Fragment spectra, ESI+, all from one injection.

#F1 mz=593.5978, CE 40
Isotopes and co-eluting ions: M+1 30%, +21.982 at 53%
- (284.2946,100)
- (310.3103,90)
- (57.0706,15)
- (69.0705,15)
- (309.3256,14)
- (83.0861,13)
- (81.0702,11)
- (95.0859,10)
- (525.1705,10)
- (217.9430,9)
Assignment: C38H77N2O2+; most likely C38H76N2O2 as [M+H]+. No structure assigned. (p = 0.93). Elutes at 10.7 min.

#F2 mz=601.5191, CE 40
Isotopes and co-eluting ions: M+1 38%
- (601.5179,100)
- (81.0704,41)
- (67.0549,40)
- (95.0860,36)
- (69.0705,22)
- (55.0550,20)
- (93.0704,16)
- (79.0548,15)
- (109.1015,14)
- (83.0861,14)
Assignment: Peaks explained: 81.0704 C6H9+, 67.0549 C5H7+. C39H69O4+; most likely C39H70O5 as [M+H-H2O]+. No structure assigned. Class: Glycerolipids. (p = 0.91). Elutes at 10.6 min.

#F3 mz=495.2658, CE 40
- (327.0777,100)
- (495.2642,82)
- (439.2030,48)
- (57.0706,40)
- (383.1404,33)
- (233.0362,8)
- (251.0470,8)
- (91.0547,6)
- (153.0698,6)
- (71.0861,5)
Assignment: Neutral losses: C4H8 (butene) to 439.2030. Tris(tert-butylphenyl) phosphate, C30H39O4P, [M+H]+, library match (level 2). SMILES CC(C)(C)c1ccccc1OP(=O)(Oc1ccccc1C(C)(C)C)Oc1ccccc1C(C)(C)C. Elutes at 10.9 min.

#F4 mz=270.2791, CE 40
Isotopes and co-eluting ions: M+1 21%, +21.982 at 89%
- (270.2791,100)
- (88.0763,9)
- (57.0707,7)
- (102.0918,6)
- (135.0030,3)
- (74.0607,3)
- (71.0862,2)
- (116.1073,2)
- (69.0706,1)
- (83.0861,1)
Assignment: Composition C17H36NO+; not identified further. Class: Fatty Acyls. (p = 1.00). Elutes at 10.2 min.

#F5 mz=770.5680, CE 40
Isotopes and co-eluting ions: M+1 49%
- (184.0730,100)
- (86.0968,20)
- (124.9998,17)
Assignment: Main product ions: 184.0730 C5H15NO4P+, 124.9998 C2H6O4P+, 86.0968 C5H12N+. Composition C43H81NO8P+; not identified further. Class: Glycerophospholipids. (p = 1.00). Elutes at 10.7 min.

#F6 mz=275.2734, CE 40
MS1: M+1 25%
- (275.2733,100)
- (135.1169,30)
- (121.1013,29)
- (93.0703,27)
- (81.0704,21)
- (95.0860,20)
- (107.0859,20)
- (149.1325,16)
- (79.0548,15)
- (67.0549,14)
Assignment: Main product ions: 135.1169 C10H15+, 121.1013 C9H13+, 107.0859 C8H11+, 95.0860 C7H11+, 93.0703 C7H9+, 81.0704 C6H9+. Composition C20H35+; not identified further. (p = 1.00). Elutes at 10.7 min.

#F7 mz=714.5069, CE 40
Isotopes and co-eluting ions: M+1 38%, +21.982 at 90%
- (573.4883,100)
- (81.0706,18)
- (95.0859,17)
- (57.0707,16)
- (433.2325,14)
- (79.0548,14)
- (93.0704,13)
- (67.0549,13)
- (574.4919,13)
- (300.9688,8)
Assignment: Main product ions: 573.4883 C37H65O4+, 81.0706 C6H9+. PE 34:3, C39H72NO8P, [M+H]+; phosphatidylethanolamine by its class-specific fragments. Elutes at 10.6 min.

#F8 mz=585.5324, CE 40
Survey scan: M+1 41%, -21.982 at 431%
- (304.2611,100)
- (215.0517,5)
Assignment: Composition C36H70N2NaO2+; not identified further. Another ion of the same compound would help confirm this. (p = 0.98). Elutes at 10.0 min.

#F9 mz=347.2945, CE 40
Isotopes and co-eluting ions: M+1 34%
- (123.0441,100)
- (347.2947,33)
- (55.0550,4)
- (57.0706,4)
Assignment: Peaks explained: 123.0441 C7H7O2+, 55.0550 C4H7+. Composition C23H39O2+; not identified further. (p = 0.99). Elutes at 10.5 min.

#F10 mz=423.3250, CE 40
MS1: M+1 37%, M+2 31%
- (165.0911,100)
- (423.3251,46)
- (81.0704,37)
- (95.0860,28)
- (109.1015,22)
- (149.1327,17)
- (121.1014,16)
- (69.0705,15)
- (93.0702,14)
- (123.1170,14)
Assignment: Fragments: 165.0911 C10H13O2+, 109.1015 C8H13+, 95.0860 C7H11+, 81.0704 C6H9+. Composition C29H43O2+; not identified further. Class: Prenol lipids. (p = 1.00). Elutes at 11.0 min.
Structure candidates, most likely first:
Vatiquinone, CC(C)=CCCC(C)=CCCC(C)=CCCC(C)(O)CCC1=C(C)C(=O)C(C)=C(C)C1=O as [M+H-H2O]+ 30%
CC(C)=CCCC(C)=CC=CC(C)=CCCC1(C)CCc2c(C)c(O)c(C)c(C)c2O1 as [M+H]+ 10%
something else 60%

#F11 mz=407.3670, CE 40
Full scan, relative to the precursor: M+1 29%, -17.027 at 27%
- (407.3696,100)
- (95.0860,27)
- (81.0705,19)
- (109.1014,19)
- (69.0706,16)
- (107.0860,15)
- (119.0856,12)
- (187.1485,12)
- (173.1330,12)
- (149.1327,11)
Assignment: Fragments: 119.0856 C9H11+, 109.1014 C8H13+, 107.0860 C8H11+, 95.0860 C7H11+, 81.0705 C6H9+, 69.0706 C5H9+. Composition C30H47+; not identified further. (p = 0.97). Elutes at 10.4 min.

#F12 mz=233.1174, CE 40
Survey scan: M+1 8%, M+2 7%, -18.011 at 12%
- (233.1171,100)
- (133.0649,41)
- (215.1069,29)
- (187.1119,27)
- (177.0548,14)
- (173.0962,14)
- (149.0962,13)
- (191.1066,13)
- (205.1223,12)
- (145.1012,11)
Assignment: Assigned ions: 215.1069 C14H15O2+, 187.1119 C13H15O+, 177.0548 C10H9O3+, 133.0649 C9H9O+. Composition C14H17O3+; not identified further. (p = 1.00). Elutes at 10.5 min.

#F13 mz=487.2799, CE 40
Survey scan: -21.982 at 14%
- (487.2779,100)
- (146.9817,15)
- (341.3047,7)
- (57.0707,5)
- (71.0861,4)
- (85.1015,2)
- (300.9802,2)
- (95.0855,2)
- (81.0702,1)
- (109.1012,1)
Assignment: Fragment formulas: 341.3047 C21H41O3+, 146.9817 C2H5NaO4P+, 71.0861 C5H11+, 57.0707 C4H9+. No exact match. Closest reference: LPA 18:0 ([M+Na]+ 461.2639), shifted by +26.0157 (+C2H2). 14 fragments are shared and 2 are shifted. Likely C23H45O7P, observed as [M+Na]+. Reads as C2H2 more (two carbons and a double bond). The formula is firmer than the structure. Elutes at 10.6 min.

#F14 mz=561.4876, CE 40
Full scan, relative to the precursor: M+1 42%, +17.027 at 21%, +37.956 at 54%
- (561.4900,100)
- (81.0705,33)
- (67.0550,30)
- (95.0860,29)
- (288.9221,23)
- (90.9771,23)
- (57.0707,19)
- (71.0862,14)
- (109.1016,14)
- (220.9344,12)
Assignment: Main product ions: 95.0860 C7H11+, 81.0705 C6H9+, 67.0550 C5H7+. Composition C36H65O4+; not identified further. Class: Glycerolipids. (p = 1.00). Elutes at 11.0 min.

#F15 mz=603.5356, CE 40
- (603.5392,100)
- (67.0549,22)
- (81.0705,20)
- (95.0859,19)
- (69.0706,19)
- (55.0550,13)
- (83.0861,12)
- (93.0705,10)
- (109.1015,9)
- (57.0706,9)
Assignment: Assigned ions: 95.0859 C7H11+, 83.0861 C6H11+, 81.0705 C6H9+, 69.0706 C5H9+, 67.0549 C5H7+, 55.0550 C4H7+. C39H71O4+; most likely C39H72O5 as [M+H-H2O]+. No structure assigned. Class: Glycerolipids. (p = 0.94). Elutes at 10.7 min.

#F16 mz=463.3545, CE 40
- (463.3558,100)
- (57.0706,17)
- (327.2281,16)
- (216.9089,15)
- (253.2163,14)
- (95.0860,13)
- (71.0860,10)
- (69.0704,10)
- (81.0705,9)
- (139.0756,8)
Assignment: Composition C30H48NaO2+; not identified further. Class: Prenol lipids. Another ion of the same compound would help confirm this. (p = 0.97). Elutes at 10.9 min.

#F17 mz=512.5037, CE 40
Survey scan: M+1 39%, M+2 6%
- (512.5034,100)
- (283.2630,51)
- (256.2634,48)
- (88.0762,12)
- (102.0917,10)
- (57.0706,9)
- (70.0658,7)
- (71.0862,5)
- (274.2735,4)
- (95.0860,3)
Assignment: Composition C32H66NO3+; not identified further. (p = 0.99). Elutes at 10.1 min.

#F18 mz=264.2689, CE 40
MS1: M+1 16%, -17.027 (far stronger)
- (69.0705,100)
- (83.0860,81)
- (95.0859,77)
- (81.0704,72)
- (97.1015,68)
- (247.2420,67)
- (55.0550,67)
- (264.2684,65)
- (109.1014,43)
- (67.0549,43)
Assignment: Peaks explained: 95.0859 C7H11+, 83.0860 C6H11+, 81.0704 C6H9+, 69.0705 C5H9+. Composition C18H34N+; not identified further. (p = 1.00). Elutes at 9.8 min.

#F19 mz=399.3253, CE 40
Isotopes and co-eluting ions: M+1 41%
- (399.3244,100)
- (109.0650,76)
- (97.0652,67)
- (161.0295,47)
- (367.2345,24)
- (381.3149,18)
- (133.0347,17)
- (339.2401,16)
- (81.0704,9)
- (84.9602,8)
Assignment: Main product ions: 109.0650 C7H9O+, 97.0652 C6H9O+. C27H43O2+; most likely C27H42O2 as [M+H]+. No structure assigned. Class: Steroids and steroid derivatives. (p = 0.98). Elutes at 9.9 min.
Structure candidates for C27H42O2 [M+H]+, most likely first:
Cholest-4-ene-3,24-dione, CC(C)C(=O)CCC(C)C1CCC2C3CCC4=CC(=O)CCC4(C)C3CCC12C 7%
C=C1CCC(O)CC1=CC=C1CCCC2(C)C1CCC2C(C)CCC(=O)C(C)C 4%
something else 89%

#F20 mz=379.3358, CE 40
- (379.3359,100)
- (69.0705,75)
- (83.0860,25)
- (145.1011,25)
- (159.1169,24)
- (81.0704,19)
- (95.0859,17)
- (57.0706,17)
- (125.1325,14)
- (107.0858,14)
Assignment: Assigned ions: 159.1169 C12H15+, 145.1011 C11H13+, 83.0860 C6H11+, 69.0705 C5H9+. Composition C28H43+; not identified further. Class: Steroids and steroid derivatives. (p = 1.00). Elutes at 10.0 min.
Structure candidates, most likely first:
Ergosterol, CC(C)C(C)C=CC(C)C1CCC2C3=CC=C4CC(O)CCC4(C)C3CCC21C as [M+H-H2O]+ 26%
CC(C)C(C)C=CC(C)C1CCC2C3C(O)C=C4CC(O)CCC4(C)C3CCC12C as [M+H-2H2O]+ 8%
CC1=C(C=CC2=CCCC3(C)C2CCC3C(C)C=CC(C)C(C)C)CC(O)CC1 as [M+H-H2O]+ 4%
ergosta-7,22-diene-3beta,6beta-diol, CC(C)C(C)C=CC(C)C1CCC2C3=CC(O)C4CC(O)CCC4(C)C3CCC21C as [M+H-2H2O]+ 3%
something else 59%

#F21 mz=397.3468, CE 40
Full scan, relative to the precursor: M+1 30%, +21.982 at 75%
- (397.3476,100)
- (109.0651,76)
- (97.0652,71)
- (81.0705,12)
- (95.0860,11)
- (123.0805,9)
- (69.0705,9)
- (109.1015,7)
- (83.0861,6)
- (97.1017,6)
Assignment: Fragments: 109.0651 C7H9O+, 97.0652 C6H9O+, 95.0860 C7H11+, 81.0705 C6H9+. C28H45O+; most likely C28H44O as [M+H]+. No structure assigned. Class: Steroids and steroid derivatives. (p = 0.96). Elutes at 10.8 min.
Structure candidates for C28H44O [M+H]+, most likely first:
Ergosta-4,24(28)-dien-3-one, C=C(CCC(C)C1CCC2C3CCC4=CC(=O)CCC4(C)C3CCC12C)C(C)C 30%
CCC(C=CCC1CCC2C3CCC4=CC(=O)CCC4(C)C3CCC12C)C(C)C 4%
something else 66%

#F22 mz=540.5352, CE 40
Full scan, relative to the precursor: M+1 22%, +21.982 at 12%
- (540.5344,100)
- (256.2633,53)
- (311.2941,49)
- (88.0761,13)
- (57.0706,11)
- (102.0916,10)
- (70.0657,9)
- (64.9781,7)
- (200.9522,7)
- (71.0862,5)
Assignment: Fragment formulas: 311.2941 C20H39O2+, 256.2633 C16H34NO+, 88.0761 C4H10NO+, 57.0706 C4H9+. Composition C34H70NO3+; not identified further. (p = 0.98). Elutes at 10.5 min.
Structure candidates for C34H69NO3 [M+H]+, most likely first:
2-[dodecyl(2-hydroxyethyl)amino]ethyl octadecanoate, CCCCCCCCCCCCCCCCCC(=O)OCCN(CCO)CCCCCCCCCCCC 14%
something else 86%

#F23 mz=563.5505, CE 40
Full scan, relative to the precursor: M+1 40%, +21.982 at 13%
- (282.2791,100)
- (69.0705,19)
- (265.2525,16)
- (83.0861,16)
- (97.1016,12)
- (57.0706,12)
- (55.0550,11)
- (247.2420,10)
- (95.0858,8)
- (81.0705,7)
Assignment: Fragment formulas: 282.2791 C18H36NO+, 69.0705 C5H9+. Composition C36H71N2O2+; not identified further. Class: Fatty Acyls. (p = 1.00). Elutes at 9.8 min.

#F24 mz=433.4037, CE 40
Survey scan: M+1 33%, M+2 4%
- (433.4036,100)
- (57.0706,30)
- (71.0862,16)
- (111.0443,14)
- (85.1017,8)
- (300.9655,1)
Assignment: Fragments: 111.0443 C6H7O2+, 85.1017 C6H13+, 71.0862 C5H11+, 57.0706 C4H9+. Composition C29H53O2+; not identified further. (p = 0.94). Elutes at 10.4 min.

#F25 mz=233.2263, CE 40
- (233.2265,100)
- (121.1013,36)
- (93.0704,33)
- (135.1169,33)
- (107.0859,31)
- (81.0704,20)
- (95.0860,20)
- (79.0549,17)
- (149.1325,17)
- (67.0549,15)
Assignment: Composition C17H29+; not identified further. (p = 1.00). Elutes at 10.7 min.

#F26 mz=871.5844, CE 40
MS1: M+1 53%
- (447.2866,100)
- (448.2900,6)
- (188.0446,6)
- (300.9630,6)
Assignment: Composition C56H80NaO6+; not identified further. (p = 0.95). Elutes at 10.5 min.

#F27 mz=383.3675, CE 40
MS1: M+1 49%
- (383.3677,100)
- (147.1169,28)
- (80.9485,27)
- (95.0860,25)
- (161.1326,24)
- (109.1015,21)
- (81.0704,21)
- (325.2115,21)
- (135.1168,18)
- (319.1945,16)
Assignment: Fragments: 161.1326 C12H17+, 147.1169 C11H15+, 135.1168 C10H15+, 109.1015 C8H13+, 95.0860 C7H11+, 81.0704 C6H9+. Composition C28H47+; not identified further. Class: Steroids and steroid derivatives. (p = 0.98). Elutes at 10.1 min.
Structure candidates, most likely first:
Campesterol, CC(C)C(C)CCC(C)C1CCC2C3CC=C4CC(O)CCC4(C)C3CCC12C as [M+H-H2O]+ 9%
6alpha-hydroxycampestanol, CC(C)C(C)CCC(C)C1CCC2C3CC(O)C4CC(O)CCC4(C)C3CCC12C as [M+H-2H2O]+ 3%
something else 88%

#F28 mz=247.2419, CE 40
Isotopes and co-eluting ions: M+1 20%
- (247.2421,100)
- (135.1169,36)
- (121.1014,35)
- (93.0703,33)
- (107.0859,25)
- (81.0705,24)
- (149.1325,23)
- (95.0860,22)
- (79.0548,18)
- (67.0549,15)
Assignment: Fragment formulas: 135.1169 C10H15+, 121.1014 C9H13+, 93.0703 C7H9+. Composition C18H31+; not identified further. (p = 1.00). Elutes at 9.8 min.

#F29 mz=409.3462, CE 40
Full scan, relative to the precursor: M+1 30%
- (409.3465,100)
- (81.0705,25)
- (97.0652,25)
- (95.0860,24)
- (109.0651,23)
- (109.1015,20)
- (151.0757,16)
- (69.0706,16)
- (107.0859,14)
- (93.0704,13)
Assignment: Fragment formulas: 97.0652 C6H9O+, 81.0705 C6H9+. Best ion formula, uncertain: C29H45O+. (p = 0.83). Elutes at 10.4 min.

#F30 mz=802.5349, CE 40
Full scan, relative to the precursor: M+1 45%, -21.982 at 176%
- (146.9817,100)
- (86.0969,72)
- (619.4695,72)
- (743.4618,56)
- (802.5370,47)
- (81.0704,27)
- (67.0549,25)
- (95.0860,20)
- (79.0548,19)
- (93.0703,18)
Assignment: Composition C44H78NNaO8P+; not identified further. Class: Glycerophospholipids. (p = 0.94). Elutes at 10.6 min.

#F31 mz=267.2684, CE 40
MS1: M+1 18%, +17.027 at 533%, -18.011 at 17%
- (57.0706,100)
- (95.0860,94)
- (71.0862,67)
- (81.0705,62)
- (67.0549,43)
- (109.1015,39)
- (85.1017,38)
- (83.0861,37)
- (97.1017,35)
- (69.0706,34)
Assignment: Assigned ions: 109.1015 C8H13+, 95.0860 C7H11+, 81.0705 C6H9+, 71.0862 C5H11+, 67.0549 C5H7+, 57.0706 C4H9+. Composition C18H35O+; not identified further. Class: Fatty Acyls. (p = 1.00). Elutes at 10.7 min.

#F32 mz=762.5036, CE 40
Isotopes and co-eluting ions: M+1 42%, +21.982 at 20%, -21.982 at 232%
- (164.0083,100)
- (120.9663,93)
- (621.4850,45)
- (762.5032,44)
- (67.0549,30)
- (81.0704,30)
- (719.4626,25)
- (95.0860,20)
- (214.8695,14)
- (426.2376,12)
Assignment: Main product ions: 719.4626 C39H69NaO8P+, 426.2376 C20H38NNaO5P+, 164.0083 C2H8NNaO4P+, 95.0860 C7H11+, 81.0704 C6H9+, 67.0549 C5H7+. Composition C41H74NNaO8P+; not identified further. Class: Glycerophospholipids. (p = 0.94). Elutes at 11.0 min.

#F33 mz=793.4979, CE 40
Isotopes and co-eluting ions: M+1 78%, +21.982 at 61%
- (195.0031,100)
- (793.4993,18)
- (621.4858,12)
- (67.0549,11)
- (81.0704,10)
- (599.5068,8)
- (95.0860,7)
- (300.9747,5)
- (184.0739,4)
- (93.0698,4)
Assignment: Fragment formulas: 599.5068 C39H67O4+, 195.0031 C3H9NaO6P+, 81.0704 C6H9+, 67.0549 C5H7+. C42H75NaO10P+; most likely C42H75O10P as [M+Na]+. No structure assigned. Class: Glycerophospholipids. (p = 0.93). Elutes at 10.0 min.

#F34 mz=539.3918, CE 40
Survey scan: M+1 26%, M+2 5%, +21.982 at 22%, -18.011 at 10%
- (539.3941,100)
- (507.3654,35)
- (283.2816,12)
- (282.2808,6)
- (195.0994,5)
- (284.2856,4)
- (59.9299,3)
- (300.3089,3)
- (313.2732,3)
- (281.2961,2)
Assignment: Fragments: 507.3654 C28H52NaO6+, 313.2732 C19H37O3+, 195.0994 C9H16NaO3+. C29H56NaO7+; most likely C29H56O7 as [M+Na]+. No structure assigned. Class: Glycerolipids. (p = 0.99). Elutes at 10.4 min.

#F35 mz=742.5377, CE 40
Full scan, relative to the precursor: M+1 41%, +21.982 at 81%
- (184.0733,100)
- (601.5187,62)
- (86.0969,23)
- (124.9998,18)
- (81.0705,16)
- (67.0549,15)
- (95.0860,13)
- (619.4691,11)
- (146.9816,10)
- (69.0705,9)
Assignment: Peaks explained: 601.5187 C39H69O4+, 184.0733 C5H15NO4P+, 124.9998 C2H6O4P+, 86.0969 C5H12N+. Composition C41H77NO8P+; not identified further. Class: Glycerophospholipids. (p = 1.00). Elutes at 10.6 min.

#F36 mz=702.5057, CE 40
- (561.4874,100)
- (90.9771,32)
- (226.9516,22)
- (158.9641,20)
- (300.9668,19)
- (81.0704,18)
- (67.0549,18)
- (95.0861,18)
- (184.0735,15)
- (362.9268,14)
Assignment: Main product ions: 561.4874 C36H65O4+, 184.0735 C5H15NO4P+, 95.0861 C7H11+, 81.0704 C6H9+, 67.0549 C5H7+. Composition C38H73NO8P+; not identified further. Class: Glycerophospholipids. (p = 0.95). Elutes at 11.0 min.

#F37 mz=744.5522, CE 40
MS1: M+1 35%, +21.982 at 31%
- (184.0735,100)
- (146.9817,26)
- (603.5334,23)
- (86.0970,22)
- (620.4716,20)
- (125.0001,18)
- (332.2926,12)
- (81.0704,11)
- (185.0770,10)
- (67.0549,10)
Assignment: Peaks explained: 603.5334 C39H71O4+, 184.0735 C5H15NO4P+, 125.0001 C2H6O4P+, 86.0970 C5H12N+. Composition C41H79NO8P+; not identified further. Class: Glycerophospholipids. (p = 0.95). Elutes at 10.7 min.

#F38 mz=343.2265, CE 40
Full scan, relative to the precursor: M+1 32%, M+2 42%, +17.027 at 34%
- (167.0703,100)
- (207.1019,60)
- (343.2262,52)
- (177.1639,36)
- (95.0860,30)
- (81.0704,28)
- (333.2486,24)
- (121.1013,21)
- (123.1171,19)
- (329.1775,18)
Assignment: Main product ions: 207.1019 C12H15O3+, 167.0703 C9H11O3+. Composition C22H31O3+; not identified further. (p = 0.99). Elutes at 10.5 min.

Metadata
Source: Triticum aestivum
Acquired on: Thermo Q Exactive HF-X Orbitrap
Method: positive polarity, C18
Extract: 80% methanol
Material: grain
Strain: Zhengmai 7698
Sample metadata: chromatography: Reversed phase; Thermo Hypersil GOLD C18 (100 x 2.1mm, 1.9um); cultivar: ZM7698
Title: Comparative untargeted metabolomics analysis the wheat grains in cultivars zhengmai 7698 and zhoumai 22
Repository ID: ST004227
